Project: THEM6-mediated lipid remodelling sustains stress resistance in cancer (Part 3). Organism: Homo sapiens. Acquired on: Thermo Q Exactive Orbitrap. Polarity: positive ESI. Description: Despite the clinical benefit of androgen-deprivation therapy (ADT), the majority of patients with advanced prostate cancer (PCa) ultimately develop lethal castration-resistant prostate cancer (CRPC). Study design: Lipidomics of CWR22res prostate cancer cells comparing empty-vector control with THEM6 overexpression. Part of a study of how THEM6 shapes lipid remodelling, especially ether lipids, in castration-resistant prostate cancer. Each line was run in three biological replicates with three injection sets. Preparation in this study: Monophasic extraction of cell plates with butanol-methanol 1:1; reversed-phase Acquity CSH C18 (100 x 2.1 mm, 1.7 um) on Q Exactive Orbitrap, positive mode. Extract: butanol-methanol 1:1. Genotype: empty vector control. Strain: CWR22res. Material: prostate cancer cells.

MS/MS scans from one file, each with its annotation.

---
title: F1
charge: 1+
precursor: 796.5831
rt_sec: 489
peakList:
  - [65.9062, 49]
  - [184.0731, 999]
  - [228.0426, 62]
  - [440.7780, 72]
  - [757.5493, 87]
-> Ion formula C45H83NO8P+; adduct and structure open. Class: Glycerophospholipids.
Assigned peaks: 184.0731 C5H15NO4P+

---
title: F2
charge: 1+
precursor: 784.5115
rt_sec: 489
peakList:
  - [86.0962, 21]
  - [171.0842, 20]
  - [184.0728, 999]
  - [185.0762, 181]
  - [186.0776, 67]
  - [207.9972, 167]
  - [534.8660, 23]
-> Ion formula C40H76NNaO10P+; adduct and structure open. Class: Glycerophospholipids. This ion alone may not settle the call.
Assigned peaks: 207.9972 C3H8NNaO6P+

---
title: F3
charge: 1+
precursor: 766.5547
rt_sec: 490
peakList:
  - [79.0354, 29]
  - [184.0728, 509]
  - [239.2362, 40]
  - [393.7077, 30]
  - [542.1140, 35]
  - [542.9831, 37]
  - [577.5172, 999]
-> Ion formula C40H81NO10P+; adduct and structure open. Class: Glycerophospholipids.
Assigned peaks: 577.5172 C37H69O4+; 239.2362 C16H31O+; 184.0728 C5H15NO4P+

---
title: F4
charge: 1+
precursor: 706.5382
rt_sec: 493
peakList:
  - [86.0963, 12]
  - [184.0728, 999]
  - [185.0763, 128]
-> C38H77NO8P+; most likely C38H76NO8P as [M+H]+. No structure assigned.
Assigned peaks: 184.0728 C5H15NO4P+

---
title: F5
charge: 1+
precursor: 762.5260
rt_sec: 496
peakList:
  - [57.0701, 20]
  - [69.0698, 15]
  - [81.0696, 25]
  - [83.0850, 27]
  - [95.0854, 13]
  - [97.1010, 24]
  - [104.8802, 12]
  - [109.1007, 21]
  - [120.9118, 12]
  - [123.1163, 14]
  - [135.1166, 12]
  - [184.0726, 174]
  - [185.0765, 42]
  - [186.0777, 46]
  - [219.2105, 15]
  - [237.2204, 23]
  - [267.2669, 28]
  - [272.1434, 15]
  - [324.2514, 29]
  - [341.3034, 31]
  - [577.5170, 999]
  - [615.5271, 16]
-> Level 3: PS 34:1 | C40H76NO10P | [M+H]+. Only the total of carbons and double bonds is known.
Assigned peaks: 577.5170 C37H69O4+

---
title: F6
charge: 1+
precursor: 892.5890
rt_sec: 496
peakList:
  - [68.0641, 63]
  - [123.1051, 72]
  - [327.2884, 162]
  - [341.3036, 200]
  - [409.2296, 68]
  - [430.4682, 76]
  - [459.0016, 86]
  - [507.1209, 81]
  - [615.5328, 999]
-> Level 3: PI 37:3 | C46H83O13P | [M+NH4]+. Only the total of carbons and double bonds is known.
Assigned peaks: 615.5328 C40H71O4+; 341.3036 C21H41O3+; 327.2884 C20H39O3+

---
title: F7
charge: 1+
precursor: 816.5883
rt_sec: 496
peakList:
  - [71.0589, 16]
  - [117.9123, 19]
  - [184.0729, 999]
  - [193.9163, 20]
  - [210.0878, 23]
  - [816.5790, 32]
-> [M+H]+ of PC O-40:8, C48H82NO7P (rule-based lipid annotation).
Assigned peaks: 816.5790 precursor; 184.0729 C5H15NO4P+

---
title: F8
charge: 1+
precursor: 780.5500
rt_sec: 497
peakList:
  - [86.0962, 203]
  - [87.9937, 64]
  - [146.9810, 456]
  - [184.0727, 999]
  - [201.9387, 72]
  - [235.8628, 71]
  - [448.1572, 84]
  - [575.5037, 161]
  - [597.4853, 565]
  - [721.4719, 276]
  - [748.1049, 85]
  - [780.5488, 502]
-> Ion formula C42H80NNaO8P+; adduct and structure open. Class: Glycerophospholipids.
Assigned peaks: 780.5488 precursor; 575.5037 C37H67O4+; 146.9810 C2H5NaO4P+; 86.0962 C5H12N+

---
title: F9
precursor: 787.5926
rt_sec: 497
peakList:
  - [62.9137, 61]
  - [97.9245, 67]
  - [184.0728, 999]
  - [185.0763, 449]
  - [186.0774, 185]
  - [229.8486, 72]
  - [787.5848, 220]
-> Not annotated.

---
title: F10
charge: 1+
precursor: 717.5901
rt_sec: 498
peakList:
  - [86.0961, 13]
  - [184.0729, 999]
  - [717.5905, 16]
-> C40H82N2O6P+; most likely C40H81N2O6P as [M+H]+. No structure assigned. Class: Sphingolipids.
Assigned peaks: 717.5905 precursor; 184.0729 C5H15NO4P+

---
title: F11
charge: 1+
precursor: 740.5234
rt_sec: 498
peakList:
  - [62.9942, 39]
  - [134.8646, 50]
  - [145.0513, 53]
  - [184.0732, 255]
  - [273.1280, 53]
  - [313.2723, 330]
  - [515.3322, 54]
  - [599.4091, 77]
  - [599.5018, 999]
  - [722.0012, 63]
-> Ion formula C41H75NO8P+; adduct and structure open. Class: Glycerophospholipids.
Assigned peaks: 599.5018 C39H67O4+; 313.2723 C19H37O3+; 184.0732 C5H15NO4P+

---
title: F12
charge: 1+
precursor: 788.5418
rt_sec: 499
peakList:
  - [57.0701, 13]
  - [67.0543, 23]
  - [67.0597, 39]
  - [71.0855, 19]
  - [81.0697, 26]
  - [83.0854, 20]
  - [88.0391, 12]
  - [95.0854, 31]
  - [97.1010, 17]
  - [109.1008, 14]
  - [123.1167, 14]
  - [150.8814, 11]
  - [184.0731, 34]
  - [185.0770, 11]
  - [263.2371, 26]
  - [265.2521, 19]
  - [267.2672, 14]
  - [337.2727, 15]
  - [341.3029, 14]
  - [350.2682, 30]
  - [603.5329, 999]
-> Fragments are those of a phosphatidylserine. Mass fits PS 36:2, C42H78NO10P, as [M+H]+.
Assigned peaks: 603.5329 C39H71O4+

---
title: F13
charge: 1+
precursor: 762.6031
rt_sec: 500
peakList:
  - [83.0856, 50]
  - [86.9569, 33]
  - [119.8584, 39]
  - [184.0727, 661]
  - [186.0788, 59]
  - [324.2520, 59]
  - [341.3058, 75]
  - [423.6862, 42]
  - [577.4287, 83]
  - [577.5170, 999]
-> Lipid: PC 34:0 (C42H84NO8P, [M+H]+).
Assigned peaks: 577.5170 C37H69O4+; 324.2520 C19H34NO3+; 184.0727 C5H15NO4P+; 83.0856 C6H11+

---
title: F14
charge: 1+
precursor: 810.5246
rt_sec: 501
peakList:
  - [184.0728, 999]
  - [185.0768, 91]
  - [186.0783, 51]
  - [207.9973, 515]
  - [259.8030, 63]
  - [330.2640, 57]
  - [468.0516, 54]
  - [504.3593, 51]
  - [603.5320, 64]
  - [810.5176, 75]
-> Ion formula C42H78NNaO10P+; adduct and structure open. Class: Glycerophospholipids. This ion alone may not settle the call.
Assigned peaks: 810.5176 precursor; 504.3593 C30H51NO3P+; 330.2640 C18H36NO4+; 207.9973 C3H8NNaO6P+

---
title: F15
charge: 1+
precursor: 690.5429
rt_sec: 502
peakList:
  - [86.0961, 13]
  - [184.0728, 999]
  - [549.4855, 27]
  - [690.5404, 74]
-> Ion formula C38H77NO7P+; adduct and structure open. Class: Glycerophospholipids.
Assigned peaks: 690.5404 precursor; 184.0728 C5H15NO4P+

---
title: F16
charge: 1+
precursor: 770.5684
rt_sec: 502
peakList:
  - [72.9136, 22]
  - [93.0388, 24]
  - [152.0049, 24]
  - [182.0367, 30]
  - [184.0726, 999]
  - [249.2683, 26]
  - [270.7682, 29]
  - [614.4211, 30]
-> Ion formula C43H81NO8P+; adduct and structure open. Class: Glycerophospholipids.
Assigned peaks: 184.0726 C5H15NO4P+

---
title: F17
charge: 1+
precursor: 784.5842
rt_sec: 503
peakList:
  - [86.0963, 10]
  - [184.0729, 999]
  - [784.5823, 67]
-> C44H83NO8P+; most likely C44H82NO8P as [M+H]+. No structure assigned. Class: Glycerophospholipids.
Assigned peaks: 784.5823 precursor; 184.0729 C5H15NO4P+

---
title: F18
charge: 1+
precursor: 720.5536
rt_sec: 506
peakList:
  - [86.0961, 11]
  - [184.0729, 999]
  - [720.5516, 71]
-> Ion formula C39H79NO8P+; adduct and structure open. Class: Glycerophospholipids.
Assigned peaks: 720.5516 precursor; 184.0729 C5H15NO4P+

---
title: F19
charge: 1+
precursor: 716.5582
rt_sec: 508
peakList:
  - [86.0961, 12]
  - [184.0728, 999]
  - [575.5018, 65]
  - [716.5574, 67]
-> C40H79NO7P+; most likely C40H78NO7P as [M+H]+. No structure assigned. Class: Glycerophospholipids.
Assigned peaks: 716.5574 precursor; 575.5018 C37H67O4+; 184.0728 C5H15NO4P+

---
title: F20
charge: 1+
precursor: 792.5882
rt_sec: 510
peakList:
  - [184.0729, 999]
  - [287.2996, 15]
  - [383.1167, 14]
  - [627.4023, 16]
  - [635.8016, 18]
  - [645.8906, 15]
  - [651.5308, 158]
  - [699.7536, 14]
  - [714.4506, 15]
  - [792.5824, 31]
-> Level 3: PC O-38:6 | C46H82NO7P | [M+H]+.
Assigned peaks: 792.5824 precursor; 184.0729 C5H15NO4P+
